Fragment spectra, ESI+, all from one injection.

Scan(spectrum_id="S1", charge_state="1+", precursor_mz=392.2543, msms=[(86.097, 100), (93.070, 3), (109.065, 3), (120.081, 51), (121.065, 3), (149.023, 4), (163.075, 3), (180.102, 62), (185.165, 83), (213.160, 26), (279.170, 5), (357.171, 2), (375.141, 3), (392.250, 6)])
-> Ion C21H34N3O4+, likely [M+H]+ of C21H33N3O4; structure open. Likely class: Polypeptides. Confidence 0.99. Retention 6.0 min.
Assigned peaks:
  m/z 392.250 precursor
  m/z 279.170 C15H23N2O3+ (C6H11NO lost)
  m/z 213.160 C11H21N2O2+ (C10H13NO2 lost)
  m/z 185.165 C10H21N2O+
  m/z 180.102 C10H14NO2+
  m/z 149.023 C8H5O3+
  m/z 120.081 C8H10N+
  m/z 86.097 C5H12N+

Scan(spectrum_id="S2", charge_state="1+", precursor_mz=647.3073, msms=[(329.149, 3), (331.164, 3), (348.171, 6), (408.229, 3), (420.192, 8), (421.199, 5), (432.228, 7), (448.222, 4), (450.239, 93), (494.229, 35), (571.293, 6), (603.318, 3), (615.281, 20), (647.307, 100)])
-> Ion C35H43N4O8+, likely [M+H]+ of C35H42N4O8; structure open. Confidence 0.96. Retention 8.1 min.
Assigned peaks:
  m/z 647.307 precursor
  m/z 615.281 C34H39N4O7+ (CH4O lost)
  m/z 571.293 C33H39N4O5+ (C2H4O3 lost)
  m/z 494.229 C27H32N3O6+ (C8H11NO2 lost)
  m/z 450.239 C26H32N3O4+ (C9H11NO4 lost)
  m/z 448.222 C26H30N3O4+ (C9H13NO4 lost)
  m/z 432.228 C26H30N3O3+
  m/z 420.192 C24H26N3O4+
  m/z 348.171 C21H22N3O2+

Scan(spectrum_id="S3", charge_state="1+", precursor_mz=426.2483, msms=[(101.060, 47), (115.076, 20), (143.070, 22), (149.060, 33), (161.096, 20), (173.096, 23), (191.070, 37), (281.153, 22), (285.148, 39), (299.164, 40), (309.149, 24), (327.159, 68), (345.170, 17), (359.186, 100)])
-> Ion C22H36NO7+, likely [M+NH4]+ of C22H32O7; structure open. Confidence 0.99. Retention 8.0 min.
Assigned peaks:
  m/z 359.186 C21H27O5+ (CH9NO2 lost)
  m/z 345.170 C20H25O5+ (C2H11NO2 lost)
  m/z 327.159 C20H23O4+ (C2H13NO3 lost)
  m/z 309.149 C20H21O3+ (C2H15NO4 lost)
  m/z 299.164 C19H23O3+ (C3H13NO4 lost)
  m/z 281.153 C19H21O2+ (C3H15NO5 lost)
  m/z 191.070 C11H11O3+
  m/z 173.096 C12H13O+
  m/z 161.096 C11H13O+
  m/z 149.060 C9H9O2+
  m/z 143.070 C7H11O3+
  m/z 115.076 C6H11O2+
  m/z 101.060 C5H9O2+

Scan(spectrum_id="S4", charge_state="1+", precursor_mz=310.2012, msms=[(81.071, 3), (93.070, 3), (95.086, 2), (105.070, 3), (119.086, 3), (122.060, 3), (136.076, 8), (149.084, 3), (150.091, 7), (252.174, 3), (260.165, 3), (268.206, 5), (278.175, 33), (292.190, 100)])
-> Composition C17H28NO4+; not identified further. Confidence 1.00. Retention 8.2 min.
Assigned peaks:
  m/z 292.190 C17H26NO3+ (H2O lost)
  m/z 278.175 C16H24NO3+ (CH4O lost)
  m/z 150.091 C9H12NO+ (C8H16O3 lost)
  m/z 136.076 C8H10NO+ (C9H18O3 lost)

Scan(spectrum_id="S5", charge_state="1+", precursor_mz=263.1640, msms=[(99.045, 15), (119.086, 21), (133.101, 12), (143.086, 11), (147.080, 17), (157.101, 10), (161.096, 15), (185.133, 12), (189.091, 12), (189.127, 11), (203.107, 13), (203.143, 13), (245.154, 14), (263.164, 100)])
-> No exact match. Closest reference: Damsin, C=C1C(=O)OC2C1CCC(C)C1CCC(=O)C12C ([M+H]+ 249.1485), shifted by +14.0157 (+CH2). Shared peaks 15, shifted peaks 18. Formula C16H22O3, [M+H]+. The link is tentative. Retention 7.8 min.
Assigned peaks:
  m/z 263.164 precursor
  m/z 245.154 C16H21O2+ (H2O lost)
  m/z 203.143 C14H19O+ (C2H4O2 lost)
  m/z 203.107 C13H15O2+ (C3H8O lost)
  m/z 189.127 C13H17O+ (C3H6O2 lost)
  m/z 189.091 C12H13O2+ (C4H10O lost)
  m/z 185.133 C14H17+ (C2H6O3 lost)
  m/z 161.096 C11H13O+ (C5H10O2 lost)
  m/z 157.101 C12H13+ (C4H10O3 lost)
  m/z 147.080 C10H11O+ (C6H12O2 lost)
  m/z 143.086 C11H11+ (C5H12O3 lost)
  m/z 119.086 C9H11+ (C7H12O3 lost)

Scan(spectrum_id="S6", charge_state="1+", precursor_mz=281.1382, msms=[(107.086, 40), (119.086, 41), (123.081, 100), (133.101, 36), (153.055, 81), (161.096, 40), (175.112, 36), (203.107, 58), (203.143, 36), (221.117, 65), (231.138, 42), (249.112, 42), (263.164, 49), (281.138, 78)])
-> Composition C15H21O5+; not identified further. Confidence 1.00. Retention 6.9 min.
Assigned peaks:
  m/z 281.138 precursor
  m/z 249.112 C14H17O4+ (CH4O lost)
  m/z 221.117 C13H17O3+ (C2H4O2 lost)
  m/z 203.143 C14H19O+ (CH2O4 lost)
  m/z 203.107 C13H15O2+ (C2H6O3 lost)
  m/z 175.112 C12H15O+ (C3H6O4 lost)
  m/z 161.096 C11H13O+ (C4H8O4 lost)
  m/z 153.055 C8H9O3+ (C7H12O2 lost)
  m/z 123.081 C8H11O+ (C7H10O4 lost)
  m/z 119.086 C9H11+ (C6H10O5 lost)
  m/z 107.086 C8H11+ (C7H10O5 lost)

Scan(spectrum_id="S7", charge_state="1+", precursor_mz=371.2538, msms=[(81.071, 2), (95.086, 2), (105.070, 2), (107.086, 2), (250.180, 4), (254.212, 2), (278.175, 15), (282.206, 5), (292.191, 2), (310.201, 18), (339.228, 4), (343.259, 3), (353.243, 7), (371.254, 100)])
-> Composition C19H35N2O5+; not identified further. Confidence 0.94. Retention 6.0 min.
Assigned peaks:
  m/z 371.254 precursor
  m/z 353.243 C19H33N2O4+ (H2O lost)
  m/z 343.259 C18H35N2O4+ (CO lost)
  m/z 339.228 C18H31N2O4+ (CH4O lost)
  m/z 310.201 C17H28NO4+ (C2H7NO lost)
  m/z 292.191 C17H26NO3+ (C2H9NO2 lost)
  m/z 282.206 C16H28NO3+ (C3H7NO2 lost)
  m/z 278.175 C16H24NO3+ (C3H11NO2 lost)
  m/z 254.212 C15H28NO2+ (C4H7NO3 lost)
  m/z 250.180 C15H24NO2+ (C4H11NO3 lost)
  m/z 107.086 C8H11+
  m/z 105.070 C8H9+
  m/z 95.086 C7H11+
  m/z 81.071 C6H9+

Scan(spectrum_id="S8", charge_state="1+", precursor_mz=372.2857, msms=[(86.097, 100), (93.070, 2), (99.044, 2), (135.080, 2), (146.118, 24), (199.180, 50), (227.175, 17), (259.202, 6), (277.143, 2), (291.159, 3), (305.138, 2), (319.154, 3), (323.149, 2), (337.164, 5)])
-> Ion C19H38N3O4+, likely [M+H]+ of C19H37N3O4; structure open. Confidence 0.97. Retention 6.4 min.
Assigned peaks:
  m/z 259.202 C13H27N2O3+ (C6H11NO lost)
  m/z 227.175 C12H23N2O2+ (C7H15NO2 lost)
  m/z 199.180 C11H23N2O+ (C8H15NO3 lost)
  m/z 146.118 C7H16NO2+
  m/z 86.097 C5H12N+

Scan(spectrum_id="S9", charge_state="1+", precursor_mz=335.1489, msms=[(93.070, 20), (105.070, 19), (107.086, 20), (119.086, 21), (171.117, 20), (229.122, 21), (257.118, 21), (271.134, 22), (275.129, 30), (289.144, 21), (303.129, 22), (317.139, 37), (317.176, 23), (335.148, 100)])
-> Composition C18H23O6+; not identified further. Confidence 0.99. Retention 6.2 min.
Assigned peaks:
  m/z 335.148 precursor
  m/z 317.139 C18H21O5+ (H2O lost)
  m/z 289.144 C17H21O4+ (CH2O2 lost)
  m/z 275.129 C16H19O4+ (C2H4O2 lost)
  m/z 271.134 C17H19O3+ (CH2O2 + H2O lost)
  m/z 257.118 C16H17O3+ (C2H6O3 lost)
  m/z 229.122 C15H17O2+ (C3H6O4 lost)
  m/z 171.117 C13H15+ (C5H8O6 lost)
  m/z 119.086 C9H11+
  m/z 107.086 C8H11+
  m/z 105.070 C8H9+
  m/z 93.070 C7H9+

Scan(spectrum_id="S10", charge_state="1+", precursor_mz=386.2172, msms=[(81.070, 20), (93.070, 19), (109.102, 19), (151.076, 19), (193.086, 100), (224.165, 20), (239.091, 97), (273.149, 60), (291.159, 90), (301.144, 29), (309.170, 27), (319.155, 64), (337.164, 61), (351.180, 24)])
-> Composition C19H32NO7+; not identified further. Confidence 0.96. Retention 7.8 min.
Assigned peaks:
  m/z 351.180 C19H27O6+ (H2O + NH3 lost)
  m/z 337.164 C18H25O6+ (CH7NO lost)
  m/z 319.155 C18H23O5+ (CH9NO2 lost)
  m/z 309.170 C17H25O5+ (C2H7NO2 lost)
  m/z 301.144 C18H21O4+ (CH11NO3 lost)
  m/z 291.159 C17H23O4+ (C2H9NO3 lost)
  m/z 273.149 C17H21O3+ (C2H11NO4 lost)
  m/z 239.091 C12H15O5+ (C7H17NO2 lost)
  m/z 224.165 C13H22NO2+ (C6H10O5 lost)
  m/z 193.086 C11H13O3+ (C8H19NO4 lost)
  m/z 151.076 C9H11O2+
  m/z 109.102 C8H13+
  m/z 93.070 C7H9+
  m/z 81.070 C6H9+

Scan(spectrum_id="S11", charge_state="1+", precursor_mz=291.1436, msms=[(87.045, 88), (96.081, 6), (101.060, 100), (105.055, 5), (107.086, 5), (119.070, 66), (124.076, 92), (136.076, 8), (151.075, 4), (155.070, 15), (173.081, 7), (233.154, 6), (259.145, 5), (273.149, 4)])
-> Ion C13H23O7+, likely [M+H]+ of C13H22O7; structure open. Confidence 0.97. Retention 6.1 min.
Assigned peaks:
  m/z 173.081 C8H13O4+ (C5H10O3 lost)
  m/z 155.070 C8H11O3+ (C5H12O4 lost)
  m/z 119.070 C5H11O3+ (C8H12O4 lost)
  m/z 107.086 C8H11+ (C5H12O7 lost)
  m/z 105.055 C4H9O3+ (C9H14O4 lost)
  m/z 101.060 C5H9O2+ (C8H14O5 lost)
  m/z 87.045 C4H7O2+

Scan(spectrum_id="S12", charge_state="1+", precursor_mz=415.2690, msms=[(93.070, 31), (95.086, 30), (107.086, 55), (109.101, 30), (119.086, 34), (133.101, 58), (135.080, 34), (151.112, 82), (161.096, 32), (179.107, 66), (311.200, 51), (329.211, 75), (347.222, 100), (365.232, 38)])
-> Ion C22H39O7+, likely [M+H]+ of C22H38O7; structure open. Confidence 0.94. Retention 8.2 min.
Assigned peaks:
  m/z 365.232 C21H33O5+ (CH6O2 lost)
  m/z 347.222 C21H31O4+ (CH8O3 lost)
  m/z 329.211 C21H29O3+ (CH10O4 lost)
  m/z 311.200 C21H27O2+ (CH12O5 lost)
  m/z 179.107 C11H15O2+
  m/z 161.096 C11H13O+
  m/z 151.112 C10H15O+
  m/z 119.086 C9H11+
  m/z 109.101 C8H13+
  m/z 107.086 C8H11+
  m/z 95.086 C7H11+
  m/z 93.070 C7H9+

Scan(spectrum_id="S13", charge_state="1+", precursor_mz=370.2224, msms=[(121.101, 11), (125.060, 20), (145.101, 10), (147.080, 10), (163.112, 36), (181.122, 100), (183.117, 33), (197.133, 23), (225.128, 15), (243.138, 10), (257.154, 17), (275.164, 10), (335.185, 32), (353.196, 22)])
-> Ion C19H32NO6+, likely [M+NH4]+ of C19H28O6; structure open. Confidence 0.96. Retention 7.9 min.
Assigned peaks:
  m/z 353.196 C19H29O6+ (NH3 lost)
  m/z 335.185 C19H27O5+ (H2O + NH3 lost)
  m/z 275.164 C17H23O3+ (C2H9NO3 lost)
  m/z 257.154 C17H21O2+ (C2H11NO4 lost)
  m/z 243.138 C16H19O2+ (C3H13NO4 lost)
  m/z 225.128 C16H17O+ (C3H15NO5 lost)
  m/z 197.133 C15H17+ (C4H15NO6 lost)
  m/z 183.117 C14H15+ (C5H17NO6 lost)
  m/z 181.122 C11H17O2+ (C8H15NO4 lost)
  m/z 163.112 C11H15O+
  m/z 147.080 C10H11O+
  m/z 125.060 C7H9O2+

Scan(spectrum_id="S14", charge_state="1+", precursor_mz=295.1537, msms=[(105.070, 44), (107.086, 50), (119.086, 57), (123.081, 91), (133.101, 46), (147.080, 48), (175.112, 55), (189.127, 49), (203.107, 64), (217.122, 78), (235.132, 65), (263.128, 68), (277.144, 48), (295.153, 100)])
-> Ion C16H23O5+, likely [M+H]+ of C16H22O5; structure open. Confidence 0.87. Retention 7.5 min.
Assigned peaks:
  m/z 295.153 precursor
  m/z 277.144 C16H21O4+ (H2O lost)
  m/z 263.128 C15H19O4+ (CH4O lost)
  m/z 235.132 C14H19O3+ (C2H4O2 lost)
  m/z 217.122 C14H17O2+ (C2H6O3 lost)
  m/z 203.107 C13H15O2+ (C3H8O3 lost)
  m/z 189.127 C13H17O+ (C3H6O4 lost)
  m/z 175.112 C12H15O+ (C4H8O4 lost)
  m/z 147.080 C10H11O+ (C6H12O4 lost)
  m/z 123.081 C8H11O+ (C8H12O4 lost)
  m/z 119.086 C9H11+ (C7H12O5 lost)
  m/z 107.086 C8H11+ (C8H12O5 lost)
  m/z 105.070 C8H9+ (C8H14O5 lost)

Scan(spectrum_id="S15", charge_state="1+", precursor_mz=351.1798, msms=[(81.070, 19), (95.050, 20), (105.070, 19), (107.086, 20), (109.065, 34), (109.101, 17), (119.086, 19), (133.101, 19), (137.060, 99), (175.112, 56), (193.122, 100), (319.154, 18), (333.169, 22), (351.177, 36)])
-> Composition C19H27O6+; not identified further. Confidence 0.99. Retention 7.5 min.
Assigned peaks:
  m/z 351.177 precursor
  m/z 319.154 C18H23O5+ (CH4O lost)
  m/z 193.122 C12H17O2+ (C7H10O4 lost)
  m/z 175.112 C12H15O+ (C7H12O5 lost)
  m/z 137.060 C8H9O2+
  m/z 119.086 C9H11+
  m/z 109.101 C8H13+
  m/z 109.065 C7H9O+
  m/z 107.086 C8H11+
  m/z 105.070 C8H9+
  m/z 95.050 C6H7O+
  m/z 81.070 C6H9+

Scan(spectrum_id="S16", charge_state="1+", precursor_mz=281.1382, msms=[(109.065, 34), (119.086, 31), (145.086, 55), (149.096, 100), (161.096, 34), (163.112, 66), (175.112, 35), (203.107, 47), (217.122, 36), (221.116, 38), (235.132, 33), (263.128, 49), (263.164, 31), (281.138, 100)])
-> Composition C15H21O5+; not identified further. Confidence 1.00. Retention 6.0 min.
Assigned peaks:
  m/z 281.138 precursor
  m/z 263.128 C15H19O4+ (H2O lost)
  m/z 235.132 C14H19O3+ (CH2O2 lost)
  m/z 221.116 C13H17O3+ (C2H4O2 lost)
  m/z 217.122 C14H17O2+ (CH2O2 + H2O lost)
  m/z 203.107 C13H15O2+ (C2H6O3 lost)
  m/z 175.112 C12H15O+ (C3H6O4 lost)
  m/z 163.112 C11H15O+ (C4H6O4 lost)
  m/z 161.096 C11H13O+ (C4H8O4 lost)
  m/z 119.086 C9H11+ (C6H10O5 lost)
  m/z 109.065 C7H9O+ (C8H12O4 lost)

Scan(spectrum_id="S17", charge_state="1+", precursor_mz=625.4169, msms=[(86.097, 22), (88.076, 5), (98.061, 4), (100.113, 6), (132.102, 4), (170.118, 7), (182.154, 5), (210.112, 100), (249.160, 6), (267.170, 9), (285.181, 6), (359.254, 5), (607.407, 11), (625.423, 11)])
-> Ion C32H57N4O8+, likely [M+H]+ of C32H56N4O8; structure open. Confidence 0.81. Retention 6.8 min.
Assigned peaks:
  m/z 625.423 precursor
  m/z 607.407 C32H55N4O7+ (H2O lost)
  m/z 359.254 C18H35N2O5+
  m/z 285.181 C14H25N2O4+
  m/z 267.170 C14H23N2O3+
  m/z 249.160 C14H21N2O2+
  m/z 210.112 C11H16NO3+
  m/z 182.154 C11H20NO+
  m/z 170.118 C9H16NO2+
  m/z 100.113 C6H14N+
  m/z 88.076 C4H10NO+
  m/z 86.097 C5H12N+

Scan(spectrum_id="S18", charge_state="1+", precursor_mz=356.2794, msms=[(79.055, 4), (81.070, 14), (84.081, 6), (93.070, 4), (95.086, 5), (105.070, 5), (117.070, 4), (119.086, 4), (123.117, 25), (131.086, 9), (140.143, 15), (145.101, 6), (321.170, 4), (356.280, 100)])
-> Ion C20H38NO4+, likely [M+H]+ of C20H37NO4; structure open. Confidence 0.91. Retention 7.7 min.
Assigned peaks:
  m/z 356.280 precursor
  m/z 140.143 C9H18N+
  m/z 123.117 C9H15+
  m/z 119.086 C9H11+
  m/z 117.070 C9H9+
  m/z 105.070 C8H9+
  m/z 95.086 C7H11+
  m/z 93.070 C7H9+
  m/z 84.081 C5H10N+
  m/z 81.070 C6H9+
  m/z 79.055 C6H7+

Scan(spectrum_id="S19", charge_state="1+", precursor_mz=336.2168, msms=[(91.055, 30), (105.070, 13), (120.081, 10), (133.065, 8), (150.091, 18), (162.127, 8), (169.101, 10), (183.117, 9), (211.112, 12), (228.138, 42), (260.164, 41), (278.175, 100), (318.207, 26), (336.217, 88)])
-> Ion C19H30NO4+, likely [M+H]+ of C19H29NO4; structure open. Confidence 0.93. Retention 6.6 min.
Assigned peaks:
  m/z 336.217 precursor
  m/z 318.207 C19H28NO3+ (H2O lost)
  m/z 278.175 C16H24NO3+ (C3H6O lost)
  m/z 260.164 C16H22NO2+ (C3H8O2 lost)
  m/z 183.117 C14H15+ (C5H15NO4 lost)
  m/z 169.101 C13H13+ (C6H17NO4 lost)
  m/z 162.127 C11H16N+ (C8H14O4 lost)
  m/z 150.091 C9H12NO+ (C10H18O3 lost)
  m/z 133.065 C9H9O+
  m/z 120.081 C8H10N+
  m/z 105.070 C8H9+
  m/z 91.055 C7H7+

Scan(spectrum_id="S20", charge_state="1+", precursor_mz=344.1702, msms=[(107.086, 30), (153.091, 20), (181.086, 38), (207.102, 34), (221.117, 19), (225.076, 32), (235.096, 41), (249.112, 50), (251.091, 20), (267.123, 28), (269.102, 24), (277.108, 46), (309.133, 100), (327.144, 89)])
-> Ion C16H26NO7+, likely [M+NH4]+ of C16H22O7; structure open. Confidence 0.98. Retention 6.7 min.
Assigned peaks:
  m/z 327.144 C16H23O7+ (NH3 lost)
  m/z 309.133 C16H21O6+ (H2O + NH3 lost)
  m/z 277.108 C15H17O5+ (CH9NO2 lost)
  m/z 269.102 C13H17O6+ (C3H9NO lost)
  m/z 267.123 C14H19O5+ (C2H7NO2 lost)
  m/z 251.091 C13H15O5+ (C3H11NO2 lost)
  m/z 249.112 C14H17O4+ (C2H9NO3 lost)
  m/z 235.096 C13H15O4+ (C3H11NO3 lost)
  m/z 225.076 C11H13O5+ (C5H13NO2 lost)
  m/z 221.117 C13H17O3+ (C3H9NO4 lost)
  m/z 207.102 C12H15O3+ (C4H11NO4 lost)
  m/z 181.086 C10H13O3+ (C6H13NO4 lost)
  m/z 153.091 C9H13O2+ (C7H13NO5 lost)
  m/z 107.086 C8H11+

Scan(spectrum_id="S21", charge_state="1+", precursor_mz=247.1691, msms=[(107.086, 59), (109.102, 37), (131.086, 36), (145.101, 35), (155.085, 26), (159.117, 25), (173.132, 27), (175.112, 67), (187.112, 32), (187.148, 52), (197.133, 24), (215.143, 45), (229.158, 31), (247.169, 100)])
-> Composition C16H23O2+; not identified further. Confidence 1.00. Retention 8.0 min.
Assigned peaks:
  m/z 247.169 precursor
  m/z 229.158 C16H21O+ (H2O lost)
  m/z 215.143 C15H19O+ (CH4O lost)
  m/z 197.133 C15H17+ (CH6O2 lost)
  m/z 187.148 C14H19+ (C2H4O2 lost)
  m/z 187.112 C13H15O+ (C3H8O lost)
  m/z 175.112 C12H15O+ (C4H8O lost)
  m/z 173.132 C13H17+ (C3H6O2 lost)
  m/z 159.117 C12H15+ (C4H8O2 lost)
  m/z 109.102 C8H13+ (C8H10O2 lost)
  m/z 107.086 C8H11+ (C8H12O2 lost)

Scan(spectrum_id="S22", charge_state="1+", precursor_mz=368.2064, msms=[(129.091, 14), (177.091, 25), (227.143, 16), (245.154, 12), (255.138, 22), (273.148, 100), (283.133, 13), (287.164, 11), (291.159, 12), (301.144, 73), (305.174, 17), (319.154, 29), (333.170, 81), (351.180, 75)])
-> Ion C19H30NO6+, likely [M+NH4]+ of C19H26O6; structure open. Confidence 1.00. Retention 8.1 min.
Assigned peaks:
  m/z 351.180 C19H27O6+ (NH3 lost)
  m/z 333.170 C19H25O5+ (H2O + NH3 lost)
  m/z 319.154 C18H23O5+ (CH7NO lost)
  m/z 305.174 C18H25O4+ (CH5NO2 lost)
  m/z 301.144 C18H21O4+ (CH9NO2 lost)
  m/z 291.159 C17H23O4+ (C2H7NO2 lost)
  m/z 287.164 C18H23O3+ (CH7NO3 lost)
  m/z 283.133 C18H19O3+ (CH11NO3 lost)
  m/z 273.148 C17H21O3+ (C2H9NO3 lost)
  m/z 255.138 C17H19O2+ (C2H11NO4 lost)
  m/z 245.154 C16H21O2+ (C3H9NO4 lost)
  m/z 227.143 C16H19O+ (C3H11NO5 lost)
  m/z 177.091 C11H13O2+ (C8H17NO4 lost)
  m/z 129.091 C7H13O2+

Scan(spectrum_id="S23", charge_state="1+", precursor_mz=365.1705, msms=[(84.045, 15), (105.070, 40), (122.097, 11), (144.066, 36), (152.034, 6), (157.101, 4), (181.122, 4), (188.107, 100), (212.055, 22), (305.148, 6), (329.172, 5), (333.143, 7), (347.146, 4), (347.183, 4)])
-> Ion C18H25N2O6+, likely [M+H]+ of C18H24N2O6; structure open. Confidence 0.97. Retention 6.1 min.
Assigned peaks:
  m/z 212.055 C9H10NO5+ (C9H15NO lost)
  m/z 188.107 C12H14NO+ (C6H11NO5 lost)
  m/z 181.122 C11H17O2+ (C7H8N2O4 lost)
  m/z 157.101 C12H13+
  m/z 152.034 C7H6NO3+
  m/z 144.066 C6H10NO3+
  m/z 122.097 C8H12N+
  m/z 105.070 C8H9+
  m/z 84.045 C4H6NO+

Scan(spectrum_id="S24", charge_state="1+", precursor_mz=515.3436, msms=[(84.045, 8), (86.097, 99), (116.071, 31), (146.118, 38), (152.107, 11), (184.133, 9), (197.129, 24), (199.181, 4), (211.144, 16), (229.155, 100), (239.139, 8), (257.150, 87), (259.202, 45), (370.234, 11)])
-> Ion C25H47N4O7+, likely [M+H]+ of C25H46N4O7; structure open. Confidence 0.97. Retention 6.9 min.
Assigned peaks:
  m/z 370.234 C18H32N3O5+ (C7H15NO2 lost)
  m/z 259.202 C13H27N2O3+
  m/z 257.150 C12H21N2O4+
  m/z 239.139 C12H19N2O3+
  m/z 229.155 C11H21N2O3+
  m/z 211.144 C11H19N2O2+
  m/z 199.181 C11H23N2O+
  m/z 197.129 C10H17N2O2+
  m/z 184.133 C10H18NO2+
  m/z 152.107 C9H14NO+
  m/z 146.118 C7H16NO2+
  m/z 116.071 C5H10NO2+
  m/z 86.097 C5H12N+
  m/z 84.045 C4H6NO+

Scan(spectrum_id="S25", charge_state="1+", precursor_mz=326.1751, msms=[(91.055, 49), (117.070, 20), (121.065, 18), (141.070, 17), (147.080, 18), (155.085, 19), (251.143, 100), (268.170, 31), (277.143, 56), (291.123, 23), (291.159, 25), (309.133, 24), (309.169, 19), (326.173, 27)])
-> Composition C20H24NO3+; not identified further. Confidence 0.97. Retention 6.5 min.
Assigned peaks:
  m/z 326.173 precursor
  m/z 268.170 C18H22NO+ (C2H2O2 lost)
  m/z 251.143 C18H19O+ (C2H5NO2 lost)
  m/z 155.085 C12H11+ (C8H13NO3 lost)
  m/z 147.080 C10H11O+ (C10H13NO2 lost)
  m/z 141.070 C11H9+ (C9H15NO3 lost)
  m/z 121.065 C8H9O+
  m/z 117.070 C9H9+
  m/z 91.055 C7H7+

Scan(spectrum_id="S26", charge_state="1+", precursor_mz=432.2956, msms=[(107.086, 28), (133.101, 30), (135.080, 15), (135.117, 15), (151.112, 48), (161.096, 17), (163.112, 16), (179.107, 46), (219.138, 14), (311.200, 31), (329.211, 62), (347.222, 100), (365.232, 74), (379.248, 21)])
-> Composition C22H42NO7+; not identified further. Confidence 0.97. Retention 8.2 min.
Assigned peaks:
  m/z 379.248 C22H35O5+ (2 H2O + NH3 lost)
  m/z 365.232 C21H33O5+ (CH9NO2 lost)
  m/z 347.222 C21H31O4+ (CH11NO3 lost)
  m/z 329.211 C21H29O3+ (CH13NO4 lost)
  m/z 219.138 C14H19O2+
  m/z 179.107 C11H15O2+
  m/z 163.112 C11H15O+
  m/z 161.096 C11H13O+
  m/z 151.112 C10H15O+
  m/z 135.117 C10H15+
  m/z 107.086 C8H11+

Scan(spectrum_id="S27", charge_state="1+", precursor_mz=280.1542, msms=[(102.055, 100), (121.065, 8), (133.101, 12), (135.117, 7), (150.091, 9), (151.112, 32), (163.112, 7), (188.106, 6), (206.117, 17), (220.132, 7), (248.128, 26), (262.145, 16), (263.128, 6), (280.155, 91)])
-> Composition C15H22NO4+; not identified further. Confidence 1.00. Retention 6.3 min.
Assigned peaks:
  m/z 280.155 precursor
  m/z 263.128 C15H19O4+ (NH3 lost)
  m/z 262.145 C15H20NO3+ (H2O lost)
  m/z 248.128 C14H18NO3+ (CH4O lost)
  m/z 206.117 C12H16NO2+ (C3H6O2 lost)
  m/z 163.112 C11H15O+ (C4H7NO3 lost)
  m/z 151.112 C10H15O+ (C5H7NO3 lost)
  m/z 150.091 C9H12NO+ (C6H10O3 lost)
  m/z 135.117 C10H15+ (C5H7NO4 lost)
  m/z 121.065 C8H9O+ (C7H13NO3 lost)
  m/z 102.055 C4H8NO2+ (C11H14O2 lost)

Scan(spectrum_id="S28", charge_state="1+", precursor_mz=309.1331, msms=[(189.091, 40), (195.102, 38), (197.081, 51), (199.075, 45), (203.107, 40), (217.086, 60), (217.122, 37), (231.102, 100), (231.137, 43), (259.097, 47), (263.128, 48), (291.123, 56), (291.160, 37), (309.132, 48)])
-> Composition C16H21O6+; not identified further. Confidence 1.00. Retention 7.2 min.
Assigned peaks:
  m/z 309.132 precursor
  m/z 291.123 C16H19O5+ (H2O lost)
  m/z 263.128 C15H19O4+ (CH2O2 lost)
  m/z 259.097 C15H15O4+ (CH6O2 lost)
  m/z 231.137 C15H19O2+ (CH2O4 lost)
  m/z 231.102 C14H15O3+ (C2H6O3 lost)
  m/z 217.122 C14H17O2+ (C2H4O4 lost)
  m/z 217.086 C13H13O3+ (C3H8O3 lost)
  m/z 203.107 C13H15O2+ (C3H6O4 lost)
  m/z 199.075 C13H11O2+ (C3H10O4 lost)
  m/z 197.081 C10H13O4+ (C6H8O2 lost)
  m/z 195.102 C11H15O3+ (C5H6O3 lost)
  m/z 189.091 C12H13O2+ (C4H8O4 lost)

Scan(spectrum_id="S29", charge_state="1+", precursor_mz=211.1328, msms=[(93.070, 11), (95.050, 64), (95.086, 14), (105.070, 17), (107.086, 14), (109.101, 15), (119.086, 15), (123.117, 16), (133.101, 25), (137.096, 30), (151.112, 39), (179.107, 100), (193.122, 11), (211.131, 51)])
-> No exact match. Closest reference: Methyl jasmonate, CCC=CCC1C(=O)CCC1CC(=O)OC ([M+H]+ 225.1485), shifted by -14.0157 (-CH2). 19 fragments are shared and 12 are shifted. Formula C12H18O3, [M+H]+. Most simply one CH2 fewer (demethylated form or lower homolog), position undetermined. Treat the relationship as a lead only. Retention 8.2 min.
Assigned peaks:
  m/z 211.131 precursor
  m/z 193.122 C12H17O2+ (H2O lost)
  m/z 179.107 C11H15O2+ (CH4O lost)
  m/z 151.112 C10H15O+ (C2H4O2 lost)
  m/z 137.096 C9H13O+ (C3H6O2 lost)
  m/z 123.117 C9H15+ (C3H4O3 lost)
  m/z 119.086 C9H11+ (C3H8O3 lost)
  m/z 109.101 C8H13+ (C4H6O3 lost)
  m/z 107.086 C8H11+ (C4H8O3 lost)
  m/z 105.070 C8H9+ (C4H10O3 lost)
  m/z 95.086 C7H11+ (C5H8O3 lost)
  m/z 95.050 C6H7O+ (C6H12O2 lost)
  m/z 93.070 C7H9+ (C5H10O3 lost)

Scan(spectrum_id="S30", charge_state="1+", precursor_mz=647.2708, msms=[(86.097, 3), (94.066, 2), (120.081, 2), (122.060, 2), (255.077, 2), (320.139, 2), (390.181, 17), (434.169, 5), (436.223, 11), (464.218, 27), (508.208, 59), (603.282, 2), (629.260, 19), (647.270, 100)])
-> Ion C34H39N4O9+, likely [M+H]+ of C34H38N4O9; structure open. Likely class: Tetrapyrroles and derivatives. Confidence 0.98. Retention 6.7 min.
Assigned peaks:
  m/z 647.270 precursor
  m/z 629.260 C34H37N4O8+ (H2O lost)
  m/z 508.208 C27H30N3O7+ (C7H9NO2 lost)
  m/z 464.218 C26H30N3O5+ (C8H9NO4 lost)
  m/z 436.223 C25H30N3O4+
  m/z 390.181 C23H24N3O3+
  m/z 122.060 C7H8NO+
  m/z 86.097 C5H12N+

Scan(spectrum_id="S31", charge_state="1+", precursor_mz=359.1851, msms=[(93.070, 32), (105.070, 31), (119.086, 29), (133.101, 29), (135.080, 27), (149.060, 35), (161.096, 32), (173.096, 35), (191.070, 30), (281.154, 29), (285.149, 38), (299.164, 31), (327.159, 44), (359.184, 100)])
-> Composition C21H27O5+; not identified further. Confidence 0.99. Retention 8.0 min.
Assigned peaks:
  m/z 359.184 precursor
  m/z 327.159 C20H23O4+ (CH4O lost)
  m/z 299.164 C19H23O3+ (C2H4O2 lost)
  m/z 285.149 C18H21O3+ (C3H6O2 lost)
  m/z 281.154 C19H21O2+ (C2H6O3 lost)
  m/z 191.070 C11H11O3+ (C10H16O2 lost)
  m/z 173.096 C12H13O+ (C9H14O4 lost)
  m/z 161.096 C11H13O+ (C10H14O4 lost)
  m/z 149.060 C9H9O2+
  m/z 119.086 C9H11+
  m/z 105.070 C8H9+
  m/z 93.070 C7H9+

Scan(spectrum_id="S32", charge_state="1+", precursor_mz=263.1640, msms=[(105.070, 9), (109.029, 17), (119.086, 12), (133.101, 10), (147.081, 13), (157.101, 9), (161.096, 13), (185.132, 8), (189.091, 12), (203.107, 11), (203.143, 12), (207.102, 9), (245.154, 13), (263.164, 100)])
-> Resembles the [M+H]+ spectrum of Damsin (C=C1C(=O)OC2C1CCC(C)C1CCC(=O)C12C, m/z 249.1485); the precursor differs by +CH2. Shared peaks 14, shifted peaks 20. Formula C16H22O3, [M+H]+. The scaffold is a hypothesis. Retention 8.2 min.
Assigned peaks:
  m/z 263.164 precursor
  m/z 245.154 C16H21O2+ (H2O lost)
  m/z 203.143 C14H19O+ (C2H4O2 lost)
  m/z 203.107 C13H15O2+ (C3H8O lost)
  m/z 189.091 C12H13O2+ (C4H10O lost)
  m/z 185.132 C14H17+ (C2H6O3 lost)
  m/z 161.096 C11H13O+ (C5H10O2 lost)
  m/z 157.101 C12H13+ (C4H10O3 lost)
  m/z 147.081 C10H11O+ (C6H12O2 lost)
  m/z 119.086 C9H11+ (C7H12O3 lost)
  m/z 105.070 C8H9+ (C8H14O3 lost)

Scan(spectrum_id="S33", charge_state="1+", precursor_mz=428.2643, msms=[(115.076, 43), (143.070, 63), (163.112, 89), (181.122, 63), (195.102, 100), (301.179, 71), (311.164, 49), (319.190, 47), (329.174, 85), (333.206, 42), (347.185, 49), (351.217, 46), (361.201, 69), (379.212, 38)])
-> Ion C22H38NO7+, likely [M+NH4]+ of C22H34O7; structure open. Confidence 0.97. Retention 8.2 min.
Assigned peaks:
  m/z 379.212 C21H31O6+ (CH7NO lost)
  m/z 361.201 C21H29O5+ (CH9NO2 lost)
  m/z 351.217 C20H31O5+ (C2H7NO2 lost)
  m/z 347.185 C20H27O5+ (C2H11NO2 lost)
  m/z 333.206 C20H29O4+ (C2H9NO3 lost)
  m/z 329.174 C20H25O4+ (C2H13NO3 lost)
  m/z 319.190 C19H27O4+ (C3H11NO3 lost)
  m/z 311.164 C20H23O3+ (C2H15NO4 lost)
  m/z 301.179 C19H25O3+ (C3H13NO4 lost)
  m/z 195.102 C11H15O3+
  m/z 181.122 C11H17O2+
  m/z 163.112 C11H15O+
  m/z 143.070 C7H11O3+
  m/z 115.076 C6H11O2+

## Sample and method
Source given for the study: environmental samples
Acquired on: Q Exactive
Sample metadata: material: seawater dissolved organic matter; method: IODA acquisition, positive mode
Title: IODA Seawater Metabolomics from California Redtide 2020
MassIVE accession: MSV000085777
